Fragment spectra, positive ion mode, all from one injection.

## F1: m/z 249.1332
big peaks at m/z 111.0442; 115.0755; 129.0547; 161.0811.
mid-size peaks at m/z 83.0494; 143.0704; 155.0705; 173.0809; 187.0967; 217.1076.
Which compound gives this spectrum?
Likely formula C11H20O6 ([M+H]+, ion C11H21O6+). Elutes at 2.2 min.
Assigned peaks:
m/z 217.1076 C10H17O5+
m/z 187.0967 C9H15O4+
m/z 173.0809 C8H13O4+
m/z 161.0811 C7H13O4+
m/z 155.0705 C8H11O3+
m/z 143.0704 C7H11O3+
m/z 129.0547 C6H9O3+
m/z 115.0755 C6H11O2+
m/z 111.0442 C6H7O2+
m/z 83.0494 C5H7O+
Chance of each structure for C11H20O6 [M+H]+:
6-O-[2-(2-hydroxyethoxy)ethyl] 1-O-methyl hexanedioate, COC(=O)CCCCC(=O)OCCOCCO (in silico): 0.13
O=C(O)CCCCCC(=O)OCCOCCO (in silico): 0.04
none of these: 0.83

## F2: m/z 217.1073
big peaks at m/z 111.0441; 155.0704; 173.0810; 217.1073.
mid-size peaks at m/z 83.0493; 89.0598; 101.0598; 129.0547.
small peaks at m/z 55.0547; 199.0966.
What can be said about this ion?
Composition C10H17O5+; not identified further. Elutes at 2.1 min.
Assigned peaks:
m/z 217.1073 C10H17O5+ precursor
m/z 199.0966 C10H15O4+
m/z 173.0810 C8H13O4+
m/z 155.0704 C8H11O3+
m/z 129.0547 C6H9O3+
m/z 111.0441 C6H7O2+
m/z 101.0598 C5H9O2+
m/z 89.0598 C4H9O2+
m/z 83.0493 C5H7O+
m/z 55.0547 C4H7+

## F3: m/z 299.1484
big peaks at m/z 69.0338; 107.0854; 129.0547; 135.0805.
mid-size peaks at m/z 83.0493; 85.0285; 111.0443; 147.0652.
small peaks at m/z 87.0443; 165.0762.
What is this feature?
Likely formula C15H22O6 ([M+H]+, ion C15H23O6+). Elutes at 2.3 min.
Assigned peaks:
m/z 165.0762 C6H13O5+
m/z 147.0652 C6H11O4+
m/z 135.0805 C9H11O+
m/z 129.0547 C6H9O3+
m/z 111.0443 C6H7O2+
m/z 107.0854 C8H11+
m/z 87.0443 C4H7O2+
m/z 85.0285 C4H5O2+
m/z 83.0493 C5H7O+
m/z 69.0338 C4H5O+
Chance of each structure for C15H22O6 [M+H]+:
Cc1ccc(C2OCC(O)C(C(O)C(O)CO)O2)cc1C: 0.14
Cc1ccc(C2OC(CO)C(O)C(C(O)CO)O2)cc1C: 0.11
Cc1ccc(C2OCC(O)C(C(O)C(O)CO)O2)c(C)c1: 0.05
none of these: 0.70

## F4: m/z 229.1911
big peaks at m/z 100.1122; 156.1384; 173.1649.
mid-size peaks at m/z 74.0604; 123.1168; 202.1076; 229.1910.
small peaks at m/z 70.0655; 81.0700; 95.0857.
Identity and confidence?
Composition C12H25N2O2+; not identified further. Likely class: Carboxylic acids and derivatives. Elutes at 2.0 min.
Assigned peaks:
m/z 229.1910 C12H25N2O2+ precursor
m/z 173.1649 C9H21N2O+
m/z 156.1384 C9H18NO+
m/z 123.1168 C9H15+
m/z 100.1122 C6H14N+
m/z 95.0857 C7H11+
m/z 81.0700 C6H9+
m/z 74.0604 C3H8NO+
m/z 70.0655 C4H8N+

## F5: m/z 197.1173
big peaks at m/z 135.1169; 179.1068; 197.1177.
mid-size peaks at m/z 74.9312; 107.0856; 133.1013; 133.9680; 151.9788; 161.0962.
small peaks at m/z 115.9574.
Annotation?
Level 3: C11H16O3 | [M+H]+ | Loliolide or isomer | CC1(C)CC(O)CC2(C)OC(=O)C=C12. Elutes at 2.1 min.
Assigned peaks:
m/z 197.1177 C11H17O3+ precursor
m/z 179.1068 C11H15O2+
m/z 161.0962 C11H13O+
m/z 135.1169 C10H15+
m/z 133.1013 C10H13+
m/z 107.0856 C8H11+

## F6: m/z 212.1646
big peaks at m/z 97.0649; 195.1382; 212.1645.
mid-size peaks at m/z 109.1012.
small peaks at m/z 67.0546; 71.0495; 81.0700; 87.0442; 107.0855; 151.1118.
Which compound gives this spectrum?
Composition C12H22NO2+; not identified further. Elutes at 2.1 min.
Assigned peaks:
m/z 212.1645 C12H22NO2+ precursor
m/z 195.1382 C12H19O2+
m/z 151.1118 C10H15O+
m/z 109.1012 C8H13+
m/z 107.0855 C8H11+
m/z 97.0649 C6H9O+
m/z 87.0442 C4H7O2+
m/z 81.0700 C6H9+
m/z 71.0495 C4H7O+
m/z 67.0546 C5H7+

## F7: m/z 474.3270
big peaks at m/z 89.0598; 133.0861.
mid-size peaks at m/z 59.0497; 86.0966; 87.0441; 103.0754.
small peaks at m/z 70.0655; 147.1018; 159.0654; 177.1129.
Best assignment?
Likely formula C21H44O10 ([M+NH4]+, ion C21H48NO10+). Likely class: Organooxygen compounds. Elutes at 2.3 min.
Assigned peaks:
m/z 177.1129 C8H17O4+
m/z 159.0654 C7H11O4+
m/z 147.1018 C7H15O3+
m/z 133.0861 C6H13O3+
m/z 103.0754 C5H11O2+
m/z 89.0598 C4H9O2+
m/z 87.0441 C4H7O2+
m/z 59.0497 C3H7O+
Chance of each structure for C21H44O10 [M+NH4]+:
CCOCCOCCOCCOCCOCCOCCOCCOCCOCCOC: 0.12
none of these: 0.88

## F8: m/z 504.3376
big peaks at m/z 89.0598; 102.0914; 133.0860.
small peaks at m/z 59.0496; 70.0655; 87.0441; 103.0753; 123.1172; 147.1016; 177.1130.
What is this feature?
Composition C22H50NO11+; not identified further. Likely class: Organooxygen compounds. Elutes at 2.2 min.
Assigned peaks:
m/z 177.1130 C8H17O4+
m/z 147.1016 C7H15O3+
m/z 133.0860 C6H13O3+
m/z 123.1172 C9H15+
m/z 103.0753 C5H11O2+
m/z 89.0598 C4H9O2+
m/z 87.0441 C4H7O2+
m/z 59.0496 C3H7O+

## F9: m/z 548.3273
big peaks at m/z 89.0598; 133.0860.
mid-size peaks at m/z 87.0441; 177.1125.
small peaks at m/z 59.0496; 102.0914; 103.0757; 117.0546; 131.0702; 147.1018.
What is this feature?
Likely formula C23H46O13 ([M+NH4]+, ion C23H50NO13+). Likely class: Carboxylic acids and derivatives. Elutes at 2.3 min.
Assigned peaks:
m/z 177.1125 C8H17O4+
m/z 147.1018 C7H15O3+
m/z 133.0860 C6H13O3+
m/z 131.0702 C6H11O3+
m/z 117.0546 C5H9O3+
m/z 103.0757 C5H11O2+
m/z 89.0598 C4H9O2+
m/z 87.0441 C4H7O2+
m/z 59.0496 C3H7O+
Chance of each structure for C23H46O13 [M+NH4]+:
O=C(O)CCOCCOCCOCCOCCOCCOCCOCCOCCOCCOCCO: 0.20
COC(=O)COCCOCCOCCOCCOCCOCCOCCOCCOCCOCCO: 0.12
O=COCCOCCOCCOCCOCCOCCOCCOCCOCCOCCOCCO (in silico): 0.11
none of these: 0.57

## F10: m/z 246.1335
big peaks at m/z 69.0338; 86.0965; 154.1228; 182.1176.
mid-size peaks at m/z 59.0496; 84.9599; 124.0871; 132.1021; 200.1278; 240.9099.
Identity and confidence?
Likely formula C11H19NO5 ([M+H]+, ion C11H20NO5+). Likely class: Carboxylic acids and derivatives. Elutes at 2.3 min.
Assigned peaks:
m/z 200.1278 C10H18NO3+
m/z 182.1176 C10H16NO2+
m/z 154.1228 C9H16NO+
m/z 132.1021 C6H14NO2+
m/z 86.0965 C5H12N+
m/z 69.0338 C4H5O+
m/z 59.0496 C3H7O+

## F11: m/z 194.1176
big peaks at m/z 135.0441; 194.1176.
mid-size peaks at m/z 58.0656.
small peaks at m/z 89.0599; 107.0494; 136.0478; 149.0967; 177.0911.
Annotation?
Likely formula C11H16NO2 ([M]+, ion C11H16NO2+). Elutes at 2.2 min.
Assigned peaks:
m/z 194.1176 C11H16NO2+ precursor
m/z 177.0911 C11H13O2+
m/z 135.0441 C8H7O2+
m/z 107.0494 C7H7O+
m/z 58.0656 C3H8N+
Chance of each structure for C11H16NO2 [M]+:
(4-carboxyphenyl)methyl-trimethylazanium, C[N+](C)(C)Cc1ccc(C(=O)O)cc1: 0.57
(3-carboxyphenyl)methyl-trimethylazanium, C[N+](C)(C)Cc1cccc(C(=O)O)c1: 0.06
none of these: 0.37

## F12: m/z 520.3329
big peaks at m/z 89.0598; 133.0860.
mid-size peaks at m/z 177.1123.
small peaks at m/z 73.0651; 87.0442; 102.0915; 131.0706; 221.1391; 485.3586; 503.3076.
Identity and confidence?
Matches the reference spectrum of undecaethylene glycol. Formula C22H46O12, ion [M+NH4]+, structure C(COCCOCCOCCOCCOCCO)OCCOCCOCCOCCOCCO. Elutes at 2.1 min.
Assigned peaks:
m/z 503.3076 C22H47O12+
m/z 221.1391 C10H21O5+
m/z 177.1123 C8H17O4+
m/z 133.0860 C6H13O3+
m/z 131.0706 C6H11O3+
m/z 89.0598 C4H9O2+
m/z 87.0442 C4H7O2+
m/z 73.0651 C4H9O+

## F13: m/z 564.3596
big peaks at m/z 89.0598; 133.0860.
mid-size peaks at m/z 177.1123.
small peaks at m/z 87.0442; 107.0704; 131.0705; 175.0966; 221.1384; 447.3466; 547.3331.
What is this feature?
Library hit: dodecaethylene glycol; C24H50O13; [M+NH4]+; OCCOCCOCCOCCOCCOCCOCCOCCOCCOCCOCCOCCO. (Organic oxygen compounds / Organooxygen compounds). Elutes at 2.1 min.
Assigned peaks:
m/z 547.3331 C24H51O13+
m/z 221.1384 C10H21O5+
m/z 177.1123 C8H17O4+
m/z 175.0966 C8H15O4+
m/z 133.0860 C6H13O3+
m/z 131.0705 C6H11O3+
m/z 89.0598 C4H9O2+
m/z 87.0442 C4H7O2+

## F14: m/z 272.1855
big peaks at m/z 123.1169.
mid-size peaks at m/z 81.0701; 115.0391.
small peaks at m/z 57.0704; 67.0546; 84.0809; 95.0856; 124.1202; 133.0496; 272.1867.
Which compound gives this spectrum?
Composition C14H26NO4+; not identified further. Elutes at 2.3 min.
Assigned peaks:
m/z 272.1867 C14H26NO4+ precursor
m/z 133.0496 C5H9O4+
m/z 123.1169 C9H15+
m/z 115.0391 C5H7O3+
m/z 95.0856 C7H11+
m/z 84.0809 C5H10N+
m/z 81.0701 C6H9+
m/z 67.0546 C5H7+
m/z 57.0704 C4H9+

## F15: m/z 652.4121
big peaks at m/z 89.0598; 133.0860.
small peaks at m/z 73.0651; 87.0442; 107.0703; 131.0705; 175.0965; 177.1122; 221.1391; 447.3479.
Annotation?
Tentative: HO-PEG14-OH (C28H58O15, [M+NH4]+), OCCOCCOCCOCCOCCOCCOCCOCCOCCOCCOCCOCCOCCOCCO, or a close isomer. Elutes at 2.2 min.
Assigned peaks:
m/z 221.1391 C10H21O5+
m/z 177.1122 C8H17O4+
m/z 175.0965 C8H15O4+
m/z 133.0860 C6H13O3+
m/z 131.0705 C6H11O3+
m/z 89.0598 C4H9O2+
m/z 87.0442 C4H7O2+
m/z 73.0651 C4H9O+

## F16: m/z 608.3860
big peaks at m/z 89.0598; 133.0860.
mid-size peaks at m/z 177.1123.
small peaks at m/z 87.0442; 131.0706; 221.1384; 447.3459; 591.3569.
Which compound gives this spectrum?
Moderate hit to HO-PEG13-OH, O(CCOCCO)CCOCCOCCOCCOCCOCCOCCOCCOCCOCCOCCO; C26H54O14 as [M+NH4]+. The formula is firmer than the structure. Elutes at 2.2 min.
Assigned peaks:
m/z 221.1384 C10H21O5+
m/z 177.1123 C8H17O4+
m/z 133.0860 C6H13O3+
m/z 89.0598 C4H9O2+
m/z 87.0442 C4H7O2+

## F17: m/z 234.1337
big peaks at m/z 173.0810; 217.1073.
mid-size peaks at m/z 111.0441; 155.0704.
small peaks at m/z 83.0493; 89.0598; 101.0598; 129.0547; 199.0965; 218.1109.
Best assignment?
Composition C10H20NO5+; not identified further. Elutes at 2.1 min.
Assigned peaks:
m/z 217.1073 C10H17O5+
m/z 199.0965 C10H15O4+
m/z 173.0810 C8H13O4+
m/z 155.0704 C8H11O3+
m/z 129.0547 C6H9O3+
m/z 111.0441 C6H7O2+
m/z 101.0598 C5H9O2+
m/z 89.0598 C4H9O2+

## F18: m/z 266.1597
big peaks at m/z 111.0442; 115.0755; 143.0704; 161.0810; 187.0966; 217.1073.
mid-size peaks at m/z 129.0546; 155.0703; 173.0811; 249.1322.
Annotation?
Composition C11H24NO6+; not identified further. Elutes at 2.2 min.
Assigned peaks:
m/z 249.1322 C11H21O6+
m/z 217.1073 C10H17O5+
m/z 187.0966 C9H15O4+
m/z 173.0811 C8H13O4+
m/z 161.0810 C7H13O4+
m/z 155.0703 C8H11O3+
m/z 143.0704 C7H11O3+
m/z 129.0546 C6H9O3+
m/z 115.0755 C6H11O2+
m/z 111.0442 C6H7O2+

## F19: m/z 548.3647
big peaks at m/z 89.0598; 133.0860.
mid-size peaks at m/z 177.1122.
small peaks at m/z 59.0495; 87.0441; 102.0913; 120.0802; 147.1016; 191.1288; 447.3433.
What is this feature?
Likely formula C24H50O12 ([M+NH4]+, ion C24H54NO12+). Likely class: Organooxygen compounds. Elutes at 2.3 min.
Assigned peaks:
m/z 177.1122 C8H17O4+
m/z 133.0860 C6H13O3+
m/z 89.0598 C4H9O2+
m/z 87.0441 C4H7O2+
Chance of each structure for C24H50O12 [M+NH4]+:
CCOCCOCCOCCOCCOCCOCCOCCOCCOCCOCCOCCO (in silico): 0.13
none of these: 0.87

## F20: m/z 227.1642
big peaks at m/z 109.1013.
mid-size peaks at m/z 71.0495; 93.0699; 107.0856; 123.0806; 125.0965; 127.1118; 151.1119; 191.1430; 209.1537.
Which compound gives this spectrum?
Composition C13H23O3+; not identified further. Elutes at 2.2 min.
Assigned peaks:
m/z 209.1537 C13H21O2+
m/z 191.1430 C13H19O+
m/z 151.1119 C10H15O+
m/z 127.1118 C8H15O+
m/z 125.0965 C8H13O+
m/z 123.0806 C8H11O+
m/z 109.1013 C8H13+
m/z 107.0856 C8H11+
m/z 93.0699 C7H9+
m/z 71.0495 C4H7O+

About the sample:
Source given for the study: environmental samples
Mass spectrometer: Q Exactive
Study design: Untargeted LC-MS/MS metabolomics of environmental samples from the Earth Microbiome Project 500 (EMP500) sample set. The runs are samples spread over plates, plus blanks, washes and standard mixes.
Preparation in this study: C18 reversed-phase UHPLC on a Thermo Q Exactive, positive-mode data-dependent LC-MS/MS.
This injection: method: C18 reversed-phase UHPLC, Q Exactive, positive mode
Dataset: EMP 500 Metabolomics
Keywords: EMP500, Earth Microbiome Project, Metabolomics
